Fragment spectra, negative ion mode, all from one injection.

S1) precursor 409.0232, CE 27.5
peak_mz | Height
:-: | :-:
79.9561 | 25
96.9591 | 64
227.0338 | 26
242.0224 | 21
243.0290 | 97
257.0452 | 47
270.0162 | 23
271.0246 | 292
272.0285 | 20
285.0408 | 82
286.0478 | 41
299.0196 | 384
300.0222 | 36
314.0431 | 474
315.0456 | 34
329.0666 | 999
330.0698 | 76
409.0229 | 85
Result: C17H13O10S-; most likely C17H14O10S as [M-H]-. No structure assigned.
Peak formulas, by exact mass: 409.0229 C17H13O10S- (precursor); 329.0666 C17H13O7- (SO3 lost); 314.0431 C16H10O7-•; 285.0408 C15H9O6- (C2H4O4S lost); 257.0452 C14H9O5- (C3H4O5S lost)

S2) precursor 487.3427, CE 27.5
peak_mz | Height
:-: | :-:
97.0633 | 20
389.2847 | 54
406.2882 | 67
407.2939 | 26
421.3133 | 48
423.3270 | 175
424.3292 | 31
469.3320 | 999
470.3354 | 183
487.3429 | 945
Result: The ion is C30H47O5-.
Peak formulas, by exact mass: 487.3429 C30H47O5- (precursor); 469.3320 C30H45O4- (H2O lost); 423.3270 C29H43O2- (CH2O2 + H2O lost); 389.2847 C28H37O- (C2H10O4 lost)

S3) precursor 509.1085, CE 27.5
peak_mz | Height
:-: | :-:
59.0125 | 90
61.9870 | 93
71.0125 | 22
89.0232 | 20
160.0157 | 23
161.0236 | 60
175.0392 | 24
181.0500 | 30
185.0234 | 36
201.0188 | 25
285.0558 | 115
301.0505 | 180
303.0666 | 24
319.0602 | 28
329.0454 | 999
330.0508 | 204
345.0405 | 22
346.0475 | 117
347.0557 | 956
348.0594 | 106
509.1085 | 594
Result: C26H21O11-; most likely C26H22O11 as [M-H]-. No structure assigned.
Peak formulas, by exact mass: 509.1085 C26H21O11- (precursor); 347.0557 C20H11O6- (C6H10O5 lost); 161.0236 C9H5O3-

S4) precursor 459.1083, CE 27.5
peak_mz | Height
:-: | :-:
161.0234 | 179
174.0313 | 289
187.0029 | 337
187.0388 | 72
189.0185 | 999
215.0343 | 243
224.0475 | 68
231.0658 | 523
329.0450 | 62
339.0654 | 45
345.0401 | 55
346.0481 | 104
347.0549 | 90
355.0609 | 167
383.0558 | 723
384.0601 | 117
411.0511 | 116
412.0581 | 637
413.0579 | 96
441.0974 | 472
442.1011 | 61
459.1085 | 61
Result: The ion is C26H19O8-.
Peak formulas, by exact mass: 459.1085 C26H19O8- (precursor); 441.0974 C26H17O7- (H2O lost); 231.0658 C13H11O4-; 215.0343 C12H7O4-

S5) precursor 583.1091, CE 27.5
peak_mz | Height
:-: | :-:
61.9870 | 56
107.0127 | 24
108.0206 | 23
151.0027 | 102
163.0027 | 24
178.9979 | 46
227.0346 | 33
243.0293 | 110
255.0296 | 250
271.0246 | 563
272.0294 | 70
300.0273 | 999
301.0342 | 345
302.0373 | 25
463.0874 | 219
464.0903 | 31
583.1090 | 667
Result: C28H23O14-; most likely C28H24O14 as [M-H]-. No structure assigned.
Candidates for C28H24O14 [M-H]-, with the chance of each: quercetin 3-(6''-p-hydroxybenzoylgalactoside), O=C(OCC1OC(Oc2c(-c3ccc(O)c(O)c3)oc3cc(O)cc(O)c3c2=O)C(O)C(O)C1O)c1ccc(O)cc1, p=14%; O=C(OC1C(Oc2c(-c3ccc(O)c(O)c3)oc3cc(O)cc(O)c3c2=O)OC(CO)C(O)C1O)c1ccc(O)cc1 (in silico), p=12%; other, p=74%
Peak formulas, by exact mass: 583.1090 C28H23O14- (precursor); 463.0874 C21H19O12- (C7H4O2 lost); 300.0273 C15H8O7-•; 243.0293 C13H7O5-

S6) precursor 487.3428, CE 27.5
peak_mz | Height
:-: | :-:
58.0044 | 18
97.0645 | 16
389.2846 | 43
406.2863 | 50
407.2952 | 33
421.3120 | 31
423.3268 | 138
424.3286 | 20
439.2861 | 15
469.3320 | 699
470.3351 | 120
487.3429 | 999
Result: The ion is C30H47O5-.
Peak formulas, by exact mass: 487.3429 C30H47O5- (precursor); 469.3320 C30H45O4- (H2O lost); 423.3268 C29H43O2- (CH2O2 + H2O lost); 421.3120 C29H41O2- (CH6O3 lost); 407.2952 C28H39O2- (C2H8O3 lost); 389.2846 C28H37O- (C2H10O4 lost)

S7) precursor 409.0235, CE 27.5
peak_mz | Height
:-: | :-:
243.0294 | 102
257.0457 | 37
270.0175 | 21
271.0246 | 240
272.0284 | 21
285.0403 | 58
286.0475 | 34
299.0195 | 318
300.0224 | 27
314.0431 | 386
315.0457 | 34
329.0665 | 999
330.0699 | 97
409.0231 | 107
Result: C17H13O10S-; most likely C17H14O10S as [M-H]-. No structure assigned.
Peak formulas, by exact mass: 409.0231 C17H13O10S- (precursor); 329.0665 C17H13O7- (SO3 lost); 314.0431 C16H10O7-•; 285.0403 C15H9O6- (C2H4O4S lost); 243.0294 C13H7O5- (C4H6O5S lost)

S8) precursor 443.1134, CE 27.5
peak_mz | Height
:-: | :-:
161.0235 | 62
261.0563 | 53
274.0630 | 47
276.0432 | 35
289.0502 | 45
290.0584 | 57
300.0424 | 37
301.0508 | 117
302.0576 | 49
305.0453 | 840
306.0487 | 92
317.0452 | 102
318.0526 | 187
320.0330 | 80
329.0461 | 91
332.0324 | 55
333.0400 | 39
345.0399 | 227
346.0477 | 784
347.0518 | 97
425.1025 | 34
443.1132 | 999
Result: Best ion formula, uncertain: C26H19O7-.
Peak formulas, by exact mass: 443.1132 C26H19O7- (precursor); 425.1025 C26H17O6- (H2O lost); 261.0563 C17H9O3- (C9H10O4 lost)

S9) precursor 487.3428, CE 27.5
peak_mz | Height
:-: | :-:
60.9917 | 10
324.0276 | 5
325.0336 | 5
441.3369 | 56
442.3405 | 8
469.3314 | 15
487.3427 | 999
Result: The ion is C30H47O5-.
Peak formulas, by exact mass: 487.3427 C30H47O5- (precursor); 441.3369 C29H45O3- (CH2O2 lost)

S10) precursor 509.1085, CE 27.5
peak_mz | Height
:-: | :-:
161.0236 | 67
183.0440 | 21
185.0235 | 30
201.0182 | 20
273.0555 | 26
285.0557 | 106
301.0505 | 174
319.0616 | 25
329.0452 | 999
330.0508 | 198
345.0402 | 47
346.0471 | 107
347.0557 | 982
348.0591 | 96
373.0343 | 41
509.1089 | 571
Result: C26H21O11-; most likely C26H22O11 as [M-H]-. No structure assigned.
Peak formulas, by exact mass: 509.1089 C26H21O11- (precursor); 347.0557 C20H11O6- (C6H10O5 lost)

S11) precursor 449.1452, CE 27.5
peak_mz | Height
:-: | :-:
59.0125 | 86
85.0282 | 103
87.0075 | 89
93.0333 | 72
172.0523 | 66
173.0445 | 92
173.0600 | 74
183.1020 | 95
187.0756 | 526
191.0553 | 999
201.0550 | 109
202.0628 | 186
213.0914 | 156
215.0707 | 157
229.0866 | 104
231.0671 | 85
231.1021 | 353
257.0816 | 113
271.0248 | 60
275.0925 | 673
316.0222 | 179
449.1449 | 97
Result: C22H25O10-; most likely C22H26O10 as [M-H]-. No structure assigned.
Peak formulas, by exact mass: 449.1449 C22H25O10- (precursor); 316.0222 C15H8O8-•; 275.0925 C15H15O5- (C7H10O5 lost); 257.0816 C15H13O4- (C7H12O6 lost); 231.1021 C14H15O3-; 231.0671 C13H11O4-; 229.0866 C14H13O3-; 215.0707 C13H11O3-; 213.0914 C14H13O2-; 202.0628 C12H10O3-•; 201.0550 C12H9O3-; 191.0553 C7H11O6-; 183.1020 C10H15O3-

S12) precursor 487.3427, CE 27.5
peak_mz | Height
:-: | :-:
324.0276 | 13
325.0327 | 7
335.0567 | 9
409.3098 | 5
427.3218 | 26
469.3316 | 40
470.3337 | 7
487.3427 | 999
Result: The ion is C30H47O5-.
Peak formulas, by exact mass: 487.3427 C30H47O5- (precursor); 469.3316 C30H45O4- (H2O lost); 427.3218 C28H43O3- (C2H4O2 lost)

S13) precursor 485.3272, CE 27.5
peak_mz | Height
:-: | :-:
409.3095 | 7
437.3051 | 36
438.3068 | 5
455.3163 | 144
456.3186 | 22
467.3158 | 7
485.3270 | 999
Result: The ion is C30H45O5-.
Peak formulas, by exact mass: 485.3270 C30H45O5- (precursor); 467.3158 C30H43O4- (H2O lost); 455.3163 C29H43O4- (CH2O lost)

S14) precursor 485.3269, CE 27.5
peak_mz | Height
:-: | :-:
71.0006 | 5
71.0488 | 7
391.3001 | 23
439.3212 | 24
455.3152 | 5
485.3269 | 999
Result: The ion is C30H45O5-.
Peak formulas, by exact mass: 485.3269 C30H45O5- (precursor); 439.3212 C29H43O3- (CH2O2 lost); 391.3001 C28H39O- (C2H6O4 lost)

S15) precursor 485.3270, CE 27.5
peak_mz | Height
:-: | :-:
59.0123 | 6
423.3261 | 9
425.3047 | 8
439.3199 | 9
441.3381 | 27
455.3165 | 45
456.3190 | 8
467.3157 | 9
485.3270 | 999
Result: The ion is C30H45O5-.
Peak formulas, by exact mass: 485.3270 C30H45O5- (precursor); 455.3165 C29H43O4- (CH2O lost); 441.3381 C29H45O3- (CO2 lost); 423.3261 C29H43O2- (CH2O3 lost)

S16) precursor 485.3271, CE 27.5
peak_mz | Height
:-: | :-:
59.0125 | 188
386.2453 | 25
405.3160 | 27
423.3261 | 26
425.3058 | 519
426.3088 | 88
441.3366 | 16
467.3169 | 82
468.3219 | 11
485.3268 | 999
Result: The ion is C30H45O5-.
Peak formulas, by exact mass: 485.3268 C30H45O5- (precursor); 467.3169 C30H43O4- (H2O lost); 425.3058 C28H41O3- (C2H4O2 lost); 423.3261 C29H43O2- (CH2O3 lost); 405.3160 C29H41O- (CH4O4 lost)

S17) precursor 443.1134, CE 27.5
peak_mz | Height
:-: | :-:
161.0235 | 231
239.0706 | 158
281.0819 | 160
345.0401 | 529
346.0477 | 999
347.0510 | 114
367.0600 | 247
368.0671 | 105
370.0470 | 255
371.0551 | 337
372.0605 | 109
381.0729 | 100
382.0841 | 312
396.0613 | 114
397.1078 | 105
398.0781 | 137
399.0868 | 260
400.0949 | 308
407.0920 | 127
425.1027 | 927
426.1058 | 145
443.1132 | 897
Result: The ion is C26H19O7-.
Peak formulas, by exact mass: 443.1132 C26H19O7- (precursor); 425.1027 C26H17O6- (H2O lost); 407.0920 C26H15O5- (2 H2O lost); 400.0949 C24H16O6-•; 399.0868 C24H15O6- (C2H4O lost); 397.1078 C25H17O5- (CH2O2 lost); 382.0841 C24H14O5-•; 281.0819 C17H13O4- (C9H6O3 lost); 239.0706 C15H11O3-

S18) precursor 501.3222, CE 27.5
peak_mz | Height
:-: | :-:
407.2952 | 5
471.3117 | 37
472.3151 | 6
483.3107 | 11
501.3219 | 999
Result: The ion is C30H45O6-.
Peak formulas, by exact mass: 501.3219 C30H45O6- (precursor); 483.3107 C30H43O5- (H2O lost); 471.3117 C29H43O5- (CH2O lost); 407.2952 C28H39O2- (C2H6O4 lost)

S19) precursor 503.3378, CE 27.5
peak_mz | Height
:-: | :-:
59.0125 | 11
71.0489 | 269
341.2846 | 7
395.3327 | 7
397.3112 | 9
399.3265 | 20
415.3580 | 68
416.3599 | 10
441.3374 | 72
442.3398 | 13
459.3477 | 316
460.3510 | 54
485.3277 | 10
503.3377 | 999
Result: The ion is C30H47O6-.
Peak formulas, by exact mass: 503.3377 C30H47O6- (precursor); 459.3477 C29H47O4- (CO2 lost); 441.3374 C29H45O3- (CH2O3 lost); 415.3580 C28H47O2- (C2O4 lost); 399.3265 C27H43O2- (C3H4O4 lost)

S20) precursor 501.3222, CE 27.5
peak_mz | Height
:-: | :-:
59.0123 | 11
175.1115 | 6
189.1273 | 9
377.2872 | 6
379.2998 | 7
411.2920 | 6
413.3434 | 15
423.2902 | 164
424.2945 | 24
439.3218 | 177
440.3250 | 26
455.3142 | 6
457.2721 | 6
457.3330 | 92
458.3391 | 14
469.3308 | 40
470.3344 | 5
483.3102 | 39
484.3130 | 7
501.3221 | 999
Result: The ion is C30H45O6-.
Peak formulas, by exact mass: 501.3221 C30H45O6- (precursor); 457.3330 C29H45O4- (CO2 lost); 439.3218 C29H43O3- (CH2O3 lost); 423.2902 C28H39O3- (C2H6O3 lost); 413.3434 C28H45O2- (C2O4 lost)

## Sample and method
Species named by the depositors: Carya illinoinensis
Instrument: Q Exactive
Study: Reference metabolome of Carya illinoinensis, several tissues, redundant spectra removed
